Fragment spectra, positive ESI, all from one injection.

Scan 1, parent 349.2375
93.0700|100% C7H9+
95.0856|97% C7H11+
81.0701|89% C6H9+
107.0856|77% C8H11+
119.0857|66% C9H11+
145.1014|58% C11H13+
149.1327|57% C11H17+
79.0545|53% C6H7+
135.0806|49% C9H11O+
105.0700|49% C8H9+
131.0857|47% C10H11+
121.1013|47% C9H13+
109.1013|47% C8H13+
91.0543|43% C7H7+
133.1013|42% C10H13+
183.1171|42% C14H15+ (loss of C7H18O4)
155.1067|38% C9H15O2+ (loss of C12H18O2)
171.1170|37% C13H15+ (loss of C8H18O4)
Call: C21H33O4+; most likely C21H32O4 as [M+H]+. No structure assigned. RT = 10.5 min

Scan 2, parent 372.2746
144.0657|100% C6H10NO3+
162.0763|44% C6H12NO4+
84.0446|34% C4H6NO+
102.0551|17% C4H8NO2+
313.3217|14%
212.1647|13%
341.3166|7%
116.0708|5% C5H10NO2+
172.1697|5%
95.0856|5% C7H11+
170.1541|4%
142.1592|4%
Call: Level 3: related to the [M+H]+ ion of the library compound, CCCCCCCCCCCCCC(=O)NC(CCC(=O)O)C(=O)O, with +CH2 (+14.0157 Da). Likely C20H37NO5, observed as [M+H]+. Most simply one more CH2 (methylated form or homolog), position undetermined. The link is tentative. RT = 10.5 min

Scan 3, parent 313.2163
313.2166|100% precursor
281.1897|71% C20H25O+ (loss of CH4O)
171.1169|42% C13H15+ (loss of C8H14O2)
129.0700|42% C10H9+ (loss of C11H20O2)
143.0857|41% C11H11+ (loss of C10H18O2)
157.1015|37% C12H13+ (loss of C9H16O2)
263.1790|37% C20H23+ (loss of CH6O2)
91.0543|34% C7H7+
169.1013|34% C13H13+ (loss of C8H16O2)
239.1800|28% C18H23+ (loss of C3H6O2)
131.0857|28% C10H11+ (loss of C11H18O2)
183.1172|28% C14H15+ (loss of C7H14O2)
197.1327|27% C15H17+ (loss of C6H12O2)
95.0856|26% C7H11+
155.0856|26% C12H11+ (loss of C9H18O2)
185.1325|25% C14H17+ (loss of C7H12O2)
133.1014|24% C10H13+ (loss of C11H16O2)
117.0700|23% C9H9+ (loss of C12H20O2)
Call: The ion is C21H29O2+. RT = 10.5 min

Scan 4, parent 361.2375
87.0806|100% C5H11O+
185.0963|78% C13H13O+ (loss of C9H20O3)
107.0493|78% C7H7O+
97.0649|72% C6H9O+
109.0649|59% C7H9O+
91.0543|51% C7H7+
105.0700|41% C8H9+
81.0701|38% C6H9+
135.0805|35% C9H11O+
199.1118|34% C14H15O+ (loss of C8H18O3)
117.0700|34% C9H9+
79.0545|33% C6H7+
149.0963|33% C10H13O+
93.0700|31% C7H9+
157.1014|30% C12H13+
227.1070|30%
119.0857|30% C9H11+
131.0856|29% C10H11+
Call: The ion is C22H33O4+. RT = 10.5 min

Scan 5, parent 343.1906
149.0599|100% C9H9O2+ (loss of C12H18O2)
343.1913|27% precursor
311.1655|22% C20H23O3+ (loss of CH4O)
109.0649|19% C7H9O+
101.0599|18% C5H9O2+
145.0650|18% C10H9O+ (loss of C11H18O3)
227.1070|17% C15H15O2+ (loss of C6H12O2)
107.0493|15% C7H7O+
163.0755|15% C10H11O2+ (loss of C11H16O2)
133.1013|14% C10H13+
91.0543|14% C7H7+
97.0649|14% C6H9O+
135.0805|14% C9H11O+
181.0499|13% C9H9O4+ (loss of C12H18)
81.0701|13% C6H9+
105.0700|13% C8H9+
161.0963|12% C11H13O+ (loss of C10H14O3)
201.0911|12% C13H13O2+ (loss of C8H14O2)
Call: The ion is C21H27O4+. RT = 10.5 min

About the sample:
Source given for the study: Ocean Environmental Samples
Instrument: Q Exactive
This injection: method: Q Exactive
Title: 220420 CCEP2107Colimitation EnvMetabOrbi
